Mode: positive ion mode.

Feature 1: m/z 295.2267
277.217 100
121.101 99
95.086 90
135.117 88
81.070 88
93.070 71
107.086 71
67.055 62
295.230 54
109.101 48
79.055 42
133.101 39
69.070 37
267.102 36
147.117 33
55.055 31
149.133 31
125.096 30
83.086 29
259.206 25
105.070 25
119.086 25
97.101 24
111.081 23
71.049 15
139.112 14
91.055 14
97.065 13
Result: C18H30O3, [M+H]+: FA 18:3;O or an isomer (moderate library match). Retention time: 215 s.
Peaks: 295.230 C18H31O3+ (precursor); 277.217 C18H29O2+; 149.133 C11H17+; 147.117 C11H15+; 135.117 C10H15+; 133.101 C10H13+; 125.096 C8H13O+; 121.101 C9H13+; 119.086 C9H11+; 109.101 C8H13+; 107.086 C8H11+; 105.070 C8H9+; 97.101 C7H13+; 97.065 C6H9O+; 95.086 C7H11+; 93.070 C7H9+; 91.055 C7H7+; 83.086 C6H11+; 81.070 C6H9+; 79.055 C6H7+; 71.049 C4H7O+; 69.070 C5H9+; 67.055 C5H7+; 55.055 C4H7+

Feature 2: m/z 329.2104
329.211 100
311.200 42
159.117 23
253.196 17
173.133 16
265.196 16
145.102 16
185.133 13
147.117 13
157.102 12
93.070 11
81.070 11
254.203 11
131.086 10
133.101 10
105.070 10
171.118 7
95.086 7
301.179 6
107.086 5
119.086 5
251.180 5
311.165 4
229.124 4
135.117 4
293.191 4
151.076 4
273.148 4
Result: The ion is C21H29O3+. Retention time: 205 s.
Peaks: 329.211 C21H29O3+ (precursor); 311.200 C21H27O2+; 301.179 C19H25O3+; 293.191 C21H25O+; 273.148 C17H21O3+; 265.196 C20H25+; 254.203 C19H26+•; 253.196 C19H25+; 251.180 C19H23+; 185.133 C14H17+; 173.133 C13H17+; 171.118 C13H15+; 159.117 C12H15+; 157.102 C12H13+; 151.076 C9H11O2+; 147.117 C11H15+; 145.102 C11H13+; 135.117 C10H15+; 133.101 C10H13+; 131.086 C10H11+; 119.086 C9H11+; 107.086 C8H11+; 105.070 C8H9+; 95.086 C7H11+; 93.070 C7H9+; 81.070 C6H9+

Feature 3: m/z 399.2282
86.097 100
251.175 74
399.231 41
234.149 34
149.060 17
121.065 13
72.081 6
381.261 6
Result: C23H31N2O4+; most likely C23H30N2O4 as [M+H]+. No structure assigned. Retention time: 223 s.
Peaks: 399.231 C23H31N2O4+ (precursor); 251.175 C14H23N2O2+; 234.149 C14H20NO2+; 149.060 C9H9O2+; 121.065 C8H9O+; 86.097 C5H12N+; 72.081 C4H10N+

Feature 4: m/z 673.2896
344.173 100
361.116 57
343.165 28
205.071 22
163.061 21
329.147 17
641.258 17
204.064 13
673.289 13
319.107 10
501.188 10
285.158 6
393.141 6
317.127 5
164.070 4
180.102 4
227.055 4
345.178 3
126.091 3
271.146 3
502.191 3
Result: Unknown. Retention time: 203 s.

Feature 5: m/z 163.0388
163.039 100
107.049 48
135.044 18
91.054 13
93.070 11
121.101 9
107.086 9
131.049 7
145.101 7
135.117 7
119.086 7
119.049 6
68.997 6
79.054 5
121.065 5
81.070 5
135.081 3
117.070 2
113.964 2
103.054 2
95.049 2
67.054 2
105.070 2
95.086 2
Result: The ion is C9H7O3+. Retention time: 211 s.
Peaks: 163.039 C9H7O3+ (precursor); 135.044 C8H7O2+; 119.049 C8H7O+; 107.049 C7H7O+; 91.054 C7H7+; 79.054 C6H7+; 68.997 C3HO2+

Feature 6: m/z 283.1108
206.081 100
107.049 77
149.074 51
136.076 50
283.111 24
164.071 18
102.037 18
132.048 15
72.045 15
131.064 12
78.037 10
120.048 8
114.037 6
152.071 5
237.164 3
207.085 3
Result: C13H19N2O3S+; most likely C13H18N2O3S as [M+H]+. No structure assigned. Retention time: 194 s.
Ranked candidates for C13H18N2O3S [M+H]+: O=C(CCN=C(O)Cc1ccc(O)cc1)NCCS (in silico), p=0.12; other, p=0.88
Peaks: 283.111 C13H19N2O3S+ (precursor); 206.081 C11H12NO3+; 164.071 C9H10NO2+; 152.071 C8H10NO2+; 149.074 C5H13N2OS+; 136.076 C8H10NO+; 132.048 C5H10NOS+; 131.064 C5H11N2S+; 120.048 C4H10NOS+; 114.037 C5H8NS+; 107.049 C7H7O+; 102.037 C4H8NS+; 78.037 C2H8NS+; 72.045 C3H6NO+

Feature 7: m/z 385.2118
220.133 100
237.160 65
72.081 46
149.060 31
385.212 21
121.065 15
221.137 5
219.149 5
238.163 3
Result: The ion is C22H29N2O4+. Retention time: 210 s.
Peaks: 385.212 C22H29N2O4+ (precursor); 237.160 C13H21N2O2+; 220.133 C13H18NO2+; 219.149 C13H19N2O+; 149.060 C9H9O2+; 121.065 C8H9O+; 72.081 C4H10N+

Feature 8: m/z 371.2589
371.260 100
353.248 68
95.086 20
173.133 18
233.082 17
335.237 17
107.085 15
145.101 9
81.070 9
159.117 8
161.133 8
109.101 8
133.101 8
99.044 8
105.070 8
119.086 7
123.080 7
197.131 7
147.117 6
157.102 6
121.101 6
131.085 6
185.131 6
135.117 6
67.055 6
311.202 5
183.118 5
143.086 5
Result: Level 3: related to the [M+H-H2O]+ ion of Deoxycholic acid, CC(CCC(=O)O)C1CCC2C3CCC4CC(O)CCC4(C)C3CC(O)C12C, with -H4 (-4.0313 Da). That gives C24H35O3+. The link is tentative. Retention time: 225 s.
Peaks: 371.260 C24H35O3+ (precursor); 353.248 C24H33O2+; 335.237 C24H31O+; 173.133 C13H17+; 161.133 C12H17+; 159.117 C12H15+; 157.102 C12H13+; 147.117 C11H15+; 145.101 C11H13+; 143.086 C11H11+; 135.117 C10H15+; 133.101 C10H13+; 131.085 C10H11+; 121.101 C9H13+; 119.086 C9H11+; 109.101 C8H13+; 107.085 C8H11+; 105.070 C8H9+; 95.086 C7H11+; 81.070 C6H9+; 67.055 C5H7+

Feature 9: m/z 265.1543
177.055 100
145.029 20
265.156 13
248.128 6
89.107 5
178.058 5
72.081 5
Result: [M+H]+ of Feruloylputrescine (C14H20N2O3); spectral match. COc1cc(C=CC(=O)NCCCCN)ccc1O. Retention time: 226 s.
Peaks: 265.156 C14H21N2O3+ (precursor); 248.128 C14H18NO3+; 177.055 C10H9O3+ feruloyl acylium; 145.029 C9H5O2+; 89.107 C4H13N2+; 72.081 C4H10N+

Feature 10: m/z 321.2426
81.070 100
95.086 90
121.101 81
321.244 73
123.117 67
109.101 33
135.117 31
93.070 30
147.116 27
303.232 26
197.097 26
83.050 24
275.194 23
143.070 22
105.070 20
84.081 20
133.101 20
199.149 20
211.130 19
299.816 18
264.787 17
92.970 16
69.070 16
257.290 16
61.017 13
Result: Formula only (level 4): ion C20H33O3+; adduct uncertain. Retention time: 208 s.
Peaks: 321.244 C20H33O3+ (precursor); 303.232 C20H31O2+; 143.070 C7H11O3+; 135.117 C10H15+; 133.101 C10H13+; 123.117 C9H15+; 121.101 C9H13+; 109.101 C8H13+; 105.070 C8H9+; 95.086 C7H11+; 93.070 C7H9+; 83.050 C5H7O+; 81.070 C6H9+; 69.070 C5H9+

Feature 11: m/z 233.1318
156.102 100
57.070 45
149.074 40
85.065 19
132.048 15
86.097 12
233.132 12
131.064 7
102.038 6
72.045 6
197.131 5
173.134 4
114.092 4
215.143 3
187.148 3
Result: C10H21N2O2S+; most likely C10H20N2O2S as [M+H]+. No structure assigned. Retention time: 226 s.
Ranked candidates for C10H20N2O2S [M+H]+: CCC(C)C(=O)NCCC(=O)NCCS (in silico), p=0.15; other, p=0.85
Peaks: 233.132 C10H21N2O2S+ (precursor); 156.102 C8H14NO2+; 149.074 C5H13N2OS+; 132.048 C5H10NOS+; 131.064 C5H11N2S+; 102.038 C4H8NS+; 86.097 C5H12N+; 85.065 C5H9O+; 72.045 C3H6NO+; 57.070 C4H9+

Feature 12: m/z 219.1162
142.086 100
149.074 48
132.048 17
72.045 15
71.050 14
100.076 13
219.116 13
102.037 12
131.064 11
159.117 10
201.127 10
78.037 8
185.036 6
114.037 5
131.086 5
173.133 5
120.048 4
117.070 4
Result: C9H19N2O2S+; most likely C9H18N2O2S as [M+H]+. No structure assigned. Retention time: 204 s.
Ranked candidates for C9H18N2O2S [M+H]+: CC(C)C(=O)NCCC(=O)NCCS (in silico), p=0.16; N-[3-oxo-3-(2-sulfanylethylamino)propyl]butanamide, CCCC(=O)NCCC(=O)NCCS, p=0.08; other, p=0.76
Peaks: 219.116 C9H19N2O2S+ (precursor); 149.074 C5H13N2OS+; 142.086 C7H12NO2+; 132.048 C5H10NOS+; 131.064 C5H11N2S+; 120.048 C4H10NOS+; 114.037 C5H8NS+; 102.037 C4H8NS+; 100.076 C5H10NO+; 78.037 C2H8NS+; 72.045 C3H6NO+; 71.050 C4H7O+

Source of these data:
Organism: Mus musculus
Mass spectrometer: Q Exactive
Treatment: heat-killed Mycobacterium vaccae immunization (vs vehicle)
Time: day 62
Material: feces
Latitude and longitude as deposited: 40.10 N, 107.25 W
Setting: chronic disruption of rhythms
Social defeat: SD
Method: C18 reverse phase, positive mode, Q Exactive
Strain: C57BL/6N
Dataset: ONR Primary - Stool
